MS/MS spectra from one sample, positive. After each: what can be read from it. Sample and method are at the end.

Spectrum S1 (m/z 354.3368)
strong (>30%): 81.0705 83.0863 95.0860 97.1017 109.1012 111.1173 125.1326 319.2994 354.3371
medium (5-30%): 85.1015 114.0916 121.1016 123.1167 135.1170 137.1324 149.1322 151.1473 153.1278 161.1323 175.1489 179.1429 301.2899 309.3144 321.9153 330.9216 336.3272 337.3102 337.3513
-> The ion is C22H44NO2+. It comes off at 154 s. CE 25.
Peaks:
- 81.0705 C6H9+
- 83.0863 C6H11+
- 85.1015 C6H13+
- 95.0860 C7H11+
- 97.1017 C7H13+
- 109.1012 C8H13+
- 111.1173 C8H15+
- 114.0916 C6H12NO+
- 121.1016 C9H13+
- 123.1167 C9H15+
- 125.1326 C9H17+
- 135.1170 C10H15+
- 137.1324 C10H17+
- 153.1278 C10H17O+
- 161.1323 C12H17+
- 175.1489 C13H19+
- 179.1429 C12H19O+
- 301.2899 C22H37+ (2 H2O + NH3 lost)
- 336.3272 C22H42NO+ (H2O lost)
- 354.3371 C22H44NO2+ (precursor)

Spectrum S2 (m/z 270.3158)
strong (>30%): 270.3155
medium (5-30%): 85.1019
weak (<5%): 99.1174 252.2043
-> The ion is C18H40N+. Likely class: Organonitrogen compounds. It comes off at 166 s. CE 25.
Peaks:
- 85.1019 C6H13+
- 99.1174 C7H15+
- 270.3155 C18H40N+ (precursor)

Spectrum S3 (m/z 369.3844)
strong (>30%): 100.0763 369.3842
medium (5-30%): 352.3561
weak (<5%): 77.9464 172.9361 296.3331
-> The ion is C23H49N2O+. It comes off at 157 s. CE 25.
Peaks:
- 100.0763 C5H10NO+
- 369.3842 C23H49N2O+ (precursor)

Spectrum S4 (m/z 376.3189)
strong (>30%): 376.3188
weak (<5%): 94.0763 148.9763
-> The ion is C22H43NNaO2+. Another ion of the same compound would help confirm this. It comes off at 156 s. CE 25.

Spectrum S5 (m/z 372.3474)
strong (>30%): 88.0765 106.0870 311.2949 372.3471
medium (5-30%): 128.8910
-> C22H46NO3+; most likely C22H45NO3 as [M+H]+. No structure assigned. Likely class: Fatty Acyls. It comes off at 162 s. CE 25.
Ranked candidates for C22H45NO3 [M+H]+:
- 2-(2-hydroxyethylamino)ethyl octadecanoate, CCCCCCCCCCCCCCCCCC(=O)OCCNCCO 0.19
- N,N-bis(2-hydroxyethyl)octadecanamide, CCCCCCCCCCCCCCCCCC(=O)N(CCO)CCO 0.16
- not listed 0.65
Peaks:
- 88.0765 C4H10NO+
- 106.0870 C4H12NO2+
- 311.2949 C20H39O2+ (C2H7NO lost)
- 372.3471 C22H46NO3+ (precursor)

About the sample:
Species: Homo sapiens
Instrument: Thermo Q Exactive Orbitrap
Medium: DMEM with 10% fetal bovine serum
Material: renal cancer cells
Method: positive ion mode
Extract: methanol-chloroform lipid extraction
Genotype: STBD1 knockdown (shSTBD1)
Strain: RCC4
Study: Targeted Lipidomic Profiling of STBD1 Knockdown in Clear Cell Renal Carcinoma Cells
